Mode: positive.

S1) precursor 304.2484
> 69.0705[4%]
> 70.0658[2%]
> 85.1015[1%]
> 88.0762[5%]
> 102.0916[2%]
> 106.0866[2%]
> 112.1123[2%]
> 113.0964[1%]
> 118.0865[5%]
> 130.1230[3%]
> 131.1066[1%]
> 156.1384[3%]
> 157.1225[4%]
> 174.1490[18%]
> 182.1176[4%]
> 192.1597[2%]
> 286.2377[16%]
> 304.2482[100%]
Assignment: Ion formula C16H34NO4+; adduct and structure open. It comes off at 6.6 min.
Assigned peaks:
  304.2482 C16H34NO4+ precursor
  286.2377 C16H32NO3+ (H2O lost)
  192.1597 C9H22NO3+ (C7H12O lost)
  174.1490 C9H20NO2+ (C7H14O2 lost)
  157.1225 C9H17O2+ (C7H17NO2 lost)
  156.1384 C9H18NO+ (C7H16O3 lost)
  131.1066 C7H15O2+ (C9H19NO2 lost)
  130.1230 C7H16NO+ (C9H18O3 lost)
  118.0865 C5H12NO2+ (C11H22O2 lost)
  113.0964 C7H13O+ (C9H21NO3 lost)
  112.1123 C7H14N+ (C9H20O4 lost)
  106.0866 C4H12NO2+ (C12H22O2 lost)
  102.0916 C5H12NO+
  88.0762 C4H10NO+
  85.1015 C6H13+
  70.0658 C4H8N+
  69.0705 C5H9+

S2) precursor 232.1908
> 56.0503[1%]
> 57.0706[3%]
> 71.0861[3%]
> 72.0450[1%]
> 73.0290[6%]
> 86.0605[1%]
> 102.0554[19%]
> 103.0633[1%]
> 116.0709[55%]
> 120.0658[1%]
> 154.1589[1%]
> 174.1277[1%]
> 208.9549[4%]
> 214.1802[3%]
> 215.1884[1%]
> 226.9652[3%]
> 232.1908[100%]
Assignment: Likely formula C12H25NO3 ([M+H]+, ion C12H26NO3+). It comes off at 5.8 min.
Assigned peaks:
  232.1908 C12H26NO3+ precursor
  214.1802 C12H24NO2+ (H2O lost)
  116.0709 C5H10NO2+ (C7H16O lost)
  102.0554 C4H8NO2+ (C8H18O lost)
  73.0290 C3H5O2+ (C9H21NO lost)
  71.0861 C5H11+ (C7H15NO3 lost)
  57.0706 C4H9+ (C8H17NO3 lost)

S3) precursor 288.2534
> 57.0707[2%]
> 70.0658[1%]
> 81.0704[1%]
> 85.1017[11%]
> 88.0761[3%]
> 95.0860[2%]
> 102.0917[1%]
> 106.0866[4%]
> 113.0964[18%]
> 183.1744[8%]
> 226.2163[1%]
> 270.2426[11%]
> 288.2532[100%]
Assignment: Ion formula C16H34NO3+; adduct and structure open. It comes off at 6.3 min.
Assigned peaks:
  288.2532 C16H34NO3+ precursor
  183.1744 C12H23O+ (C4H11NO2 lost)
  113.0964 C7H13O+ (C9H21NO2 lost)
  106.0866 C4H12NO2+ (C12H22O lost)
  102.0917 C5H12NO+ (C11H22O2 lost)
  95.0860 C7H11+ (C9H23NO3 lost)
  88.0761 C4H10NO+
  85.1017 C6H13+
  57.0707 C4H9+

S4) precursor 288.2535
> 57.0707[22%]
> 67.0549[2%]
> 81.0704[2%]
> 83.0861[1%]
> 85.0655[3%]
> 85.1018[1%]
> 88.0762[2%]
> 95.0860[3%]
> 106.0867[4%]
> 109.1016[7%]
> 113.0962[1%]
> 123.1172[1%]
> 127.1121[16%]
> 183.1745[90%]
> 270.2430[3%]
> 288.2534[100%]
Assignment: Ion formula C16H34NO3+; adduct and structure open. It comes off at 6.7 min.
Assigned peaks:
  288.2534 C16H34NO3+ precursor
  183.1745 C12H23O+ (C4H11NO2 lost)
  127.1121 C8H15O+ (C8H19NO2 lost)
  109.1016 C8H13+ (C8H21NO3 lost)
  106.0867 C4H12NO2+ (C12H22O lost)
  57.0707 C4H9+

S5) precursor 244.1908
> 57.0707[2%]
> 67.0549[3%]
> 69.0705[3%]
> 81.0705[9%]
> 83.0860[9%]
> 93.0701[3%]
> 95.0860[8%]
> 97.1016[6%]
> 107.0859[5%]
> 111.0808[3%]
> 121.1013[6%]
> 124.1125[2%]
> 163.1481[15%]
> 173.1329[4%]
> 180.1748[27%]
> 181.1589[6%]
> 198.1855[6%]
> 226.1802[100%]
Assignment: Likely formula C13H25NO3 ([M+H]+, ion C13H26NO3+). Likely class: Fatty Acyls. It comes off at 7.3 min.
Assigned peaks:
  226.1802 C13H24NO2+ (H2O lost)
  198.1855 C12H24NO+ (CH2O2 lost)
  181.1589 C12H21O+ (CH5NO2 lost)
  180.1748 C12H22N+ (CH2O2 + H2O lost)
  173.1329 C13H17+ (H9NO3 lost)
  163.1481 C12H19+ (CH7NO3 lost)
  121.1013 C9H13+ (C4H13NO3 lost)
  107.0859 C8H11+ (C5H15NO3 lost)
  97.1016 C7H13+ (C6H13NO3 lost)
  95.0860 C7H11+ (C6H15NO3 lost)
  83.0860 C6H11+ (C7H15NO3 lost)
  81.0705 C6H9+ (C7H17NO3 lost)
Structure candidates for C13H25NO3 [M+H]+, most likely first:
  13-amino-13-oxotridecanoic acid, NC(=O)CCCCCCCCCCCC(=O)O (in silico): 0.21
  none of these: 0.79

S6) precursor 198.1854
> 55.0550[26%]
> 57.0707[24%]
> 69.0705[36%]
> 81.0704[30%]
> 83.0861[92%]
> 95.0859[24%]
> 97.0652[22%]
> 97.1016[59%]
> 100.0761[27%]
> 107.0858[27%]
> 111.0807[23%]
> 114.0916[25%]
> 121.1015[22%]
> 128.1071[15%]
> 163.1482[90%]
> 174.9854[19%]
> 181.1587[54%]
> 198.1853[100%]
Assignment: Ion formula C12H24NO+; adduct and structure open. It comes off at 7.3 min.
Assigned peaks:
  198.1853 C12H24NO+ precursor
  181.1587 C12H21O+ (NH3 lost)
  163.1482 C12H19+ (H2O + NH3 lost)
  128.1071 C7H14NO+ (C5H10 lost)
  121.1015 C9H13+ (C3H11NO lost)
  114.0916 C6H12NO+ (C6H12 lost)
  111.0807 C7H11O+ (C5H13N lost)
  107.0858 C8H11+ (C4H13NO lost)
  100.0761 C5H10NO+ (C7H14 lost)
  97.1016 C7H13+ (C5H11NO lost)
  97.0652 C6H9O+ (C6H15N lost)
  95.0859 C7H11+ (C5H13NO lost)
  83.0861 C6H11+ (C6H13NO lost)
  81.0704 C6H9+ (C6H15NO lost)
  69.0705 C5H9+ (C7H15NO lost)
  57.0707 C4H9+ (C8H15NO lost)
  55.0550 C4H7+ (C8H17NO lost)

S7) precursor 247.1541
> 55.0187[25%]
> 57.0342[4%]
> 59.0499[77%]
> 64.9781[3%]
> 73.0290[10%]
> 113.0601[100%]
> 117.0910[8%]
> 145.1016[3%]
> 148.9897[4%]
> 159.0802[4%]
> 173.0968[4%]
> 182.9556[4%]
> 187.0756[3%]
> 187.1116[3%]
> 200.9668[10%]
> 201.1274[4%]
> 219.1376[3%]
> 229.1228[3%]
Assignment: Likely formula C12H22O5 ([M+H]+, ion C12H23O5+). It comes off at 6.0 min.
Assigned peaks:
  117.0910 C6H13O2+ (C6H10O3 lost)
  113.0601 C6H9O2+ (C6H14O3 lost)
  73.0290 C3H5O2+ (C9H18O3 lost)
  59.0499 C3H7O+ (C9H16O4 lost)
  55.0187 C3H3O+ (C9H20O4 lost)

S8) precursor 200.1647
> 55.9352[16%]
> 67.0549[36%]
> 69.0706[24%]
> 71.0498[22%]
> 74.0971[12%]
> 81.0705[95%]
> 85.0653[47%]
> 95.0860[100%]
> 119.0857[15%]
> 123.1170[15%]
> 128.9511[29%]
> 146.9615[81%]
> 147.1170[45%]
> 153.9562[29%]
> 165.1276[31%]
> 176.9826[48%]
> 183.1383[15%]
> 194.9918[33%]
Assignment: Ion formula C11H22NO2+; adduct and structure open. It comes off at 6.3 min.
Assigned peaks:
  183.1383 C11H19O2+ (NH3 lost)
  165.1276 C11H17O+ (H2O + NH3 lost)
  147.1170 C11H15+ (2 H2O + NH3 lost)
  123.1170 C9H15+ (C2H7NO2 lost)
  119.0857 C9H11+ (C2H11NO2 lost)
  95.0860 C7H11+ (C4H11NO2 lost)
  85.0653 C5H9O+ (C6H13NO lost)
  81.0705 C6H9+ (C5H13NO2 lost)
  74.0971 C4H12N+ (C7H10O2 lost)
  71.0498 C4H7O+ (C7H15NO lost)
  69.0706 C5H9+ (C6H13NO2 lost)
  67.0549 C5H7+ (C6H15NO2 lost)
Structure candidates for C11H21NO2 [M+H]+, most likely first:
  10-oxoundecanamide, CC(=O)CCCCCCCCC(N)=O: 0.14
  11-oxoundecanamide, NC(=O)CCCCCCCCCC=O: 0.08
  none of these: 0.78

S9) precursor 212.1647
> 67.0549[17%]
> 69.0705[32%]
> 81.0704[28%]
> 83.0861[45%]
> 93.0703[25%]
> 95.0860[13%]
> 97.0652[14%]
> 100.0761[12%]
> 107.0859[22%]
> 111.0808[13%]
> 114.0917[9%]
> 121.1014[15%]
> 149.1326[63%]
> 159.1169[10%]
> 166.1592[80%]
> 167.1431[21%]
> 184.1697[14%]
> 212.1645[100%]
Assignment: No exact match. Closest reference: Dodecanedioic acid, O=C(O)CCCCCCCCCCC(=O)O ([M+H-H2O]+ 213.1485), shifted by -0.9840 (+HN -O). That gives C12H22NO2+. Treat the relationship as a lead only. It comes off at 6.6 min.
Assigned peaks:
  212.1645 C12H22NO2+ precursor
  167.1431 C11H19O+ (CH3NO lost)
  166.1592 C11H20N+ (CH2O2 lost)
  159.1169 C12H15+ (2 H2O + NH3 lost)
  149.1326 C11H17+ (CH5NO2 lost)
  121.1014 C9H13+ (C3H9NO2 lost)
  114.0917 C6H12NO+ (C6H10O lost)
  111.0808 C7H11O+ (C5H11NO lost)
  107.0859 C8H11+ (C4H11NO2 lost)
  97.0652 C6H9O+ (C6H13NO lost)
  95.0860 C7H11+ (C5H11NO2 lost)
  93.0703 C7H9+ (C5H13NO2 lost)
  83.0861 C6H11+ (C6H11NO2 lost)
  81.0704 C6H9+ (C6H13NO2 lost)
  69.0705 C5H9+ (C7H13NO2 lost)
  67.0549 C5H7+ (C7H15NO2 lost)

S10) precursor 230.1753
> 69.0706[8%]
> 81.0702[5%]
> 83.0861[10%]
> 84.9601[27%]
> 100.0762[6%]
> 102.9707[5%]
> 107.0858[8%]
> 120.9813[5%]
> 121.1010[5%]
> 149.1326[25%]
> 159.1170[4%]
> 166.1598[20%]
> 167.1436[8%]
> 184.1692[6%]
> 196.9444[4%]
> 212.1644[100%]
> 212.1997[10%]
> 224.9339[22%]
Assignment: Likely formula C12H23NO3 ([M+H]+, ion C12H24NO3+). It comes off at 6.6 min.
Assigned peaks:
  212.1644 C12H22NO2+ (H2O lost)
  184.1692 C11H22NO+ (CH2O2 lost)
  167.1436 C11H19O+ (CH5NO2 lost)
  166.1598 C11H20N+ (CH2O2 + H2O lost)
  159.1170 C12H15+ (H9NO3 lost)
  149.1326 C11H17+ (CH7NO3 lost)
  121.1010 C9H13+ (C3H11NO3 lost)
  107.0858 C8H11+ (C4H13NO3 lost)
  100.0762 C5H10NO+ (C7H14O2 lost)
  83.0861 C6H11+ (C6H13NO3 lost)
  81.0702 C6H9+ (C6H15NO3 lost)
  69.0706 C5H9+ (C7H15NO3 lost)
Structure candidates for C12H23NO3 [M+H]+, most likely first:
  12-amino-12-oxododecanoic acid, NC(=O)CCCCCCCCCCC(=O)O (in silico): 0.21
  none of these: 0.79

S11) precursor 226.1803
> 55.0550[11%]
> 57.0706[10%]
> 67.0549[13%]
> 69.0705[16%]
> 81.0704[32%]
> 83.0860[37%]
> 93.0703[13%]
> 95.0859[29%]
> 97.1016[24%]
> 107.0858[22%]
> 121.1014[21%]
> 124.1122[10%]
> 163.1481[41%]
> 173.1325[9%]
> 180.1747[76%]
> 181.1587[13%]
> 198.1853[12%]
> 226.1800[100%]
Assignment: Ion formula C13H24NO2+; adduct and structure open. It comes off at 7.3 min.
Assigned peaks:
  226.1800 C13H24NO2+ precursor
  198.1853 C12H24NO+ (CO lost)
  181.1587 C12H21O+ (CH3NO lost)
  180.1747 C12H22N+ (CH2O2 lost)
  173.1325 C13H17+ (2 H2O + NH3 lost)
  163.1481 C12H19+ (CH5NO2 lost)
  124.1122 C8H14N+ (C5H10O2 lost)
  121.1014 C9H13+ (C4H11NO2 lost)
  107.0858 C8H11+ (C5H13NO2 lost)
  97.1016 C7H13+ (C6H11NO2 lost)
  95.0859 C7H11+ (C6H13NO2 lost)
  93.0703 C7H9+ (C6H15NO2 lost)
  83.0860 C6H11+ (C7H13NO2 lost)
  81.0704 C6H9+ (C7H15NO2 lost)
  69.0705 C5H9+ (C8H15NO2 lost)
  67.0549 C5H7+ (C8H17NO2 lost)
  57.0706 C4H9+ (C9H15NO2 lost)
  55.0550 C4H7+ (C9H17NO2 lost)
Structure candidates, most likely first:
  13-amino-13-oxotridecanoic acid, NC(=O)CCCCCCCCCCCC(=O)O as [M+H-H2O]+ (in silico): 0.09
  azacyclotetradecane-2,14-dione, O=C1CCCCCCCCCCCC(=O)N1 as [M+H]+: 0.03
  12-(methylamino)-12-oxododecanoic acid, CNC(=O)CCCCCCCCCCC(=O)O as [M+H-H2O]+: 0.03
  none of these: 0.85

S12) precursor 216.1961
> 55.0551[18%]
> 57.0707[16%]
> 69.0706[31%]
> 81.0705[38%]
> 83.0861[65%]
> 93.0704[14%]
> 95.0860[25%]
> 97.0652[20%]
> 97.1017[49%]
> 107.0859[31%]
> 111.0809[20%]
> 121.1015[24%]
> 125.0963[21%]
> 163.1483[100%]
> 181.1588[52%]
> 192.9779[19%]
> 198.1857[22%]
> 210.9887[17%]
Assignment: Ion formula C12H26NO2+; adduct and structure open. Likely class: Fatty Acyls. It comes off at 6.8 min.
Assigned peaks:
  198.1857 C12H24NO+ (H2O lost)
  181.1588 C12H21O+ (H2O + NH3 lost)
  163.1483 C12H19+ (2 H2O + NH3 lost)
  121.1015 C9H13+ (C3H13NO2 lost)
  111.0809 C7H11O+ (C5H15NO lost)
  107.0859 C8H11+ (C4H15NO2 lost)
  97.1017 C7H13+ (C5H13NO2 lost)
  97.0652 C6H9O+ (C6H17NO lost)
  95.0860 C7H11+ (C5H15NO2 lost)
  93.0704 C7H9+ (C5H17NO2 lost)
  83.0861 C6H11+ (C6H15NO2 lost)
  81.0705 C6H9+ (C6H17NO2 lost)
  69.0706 C5H9+ (C7H17NO2 lost)
  57.0707 C4H9+ (C8H17NO2 lost)
  55.0551 C4H7+ (C8H19NO2 lost)

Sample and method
This injection: run type: blank; method: laboratory 7
Data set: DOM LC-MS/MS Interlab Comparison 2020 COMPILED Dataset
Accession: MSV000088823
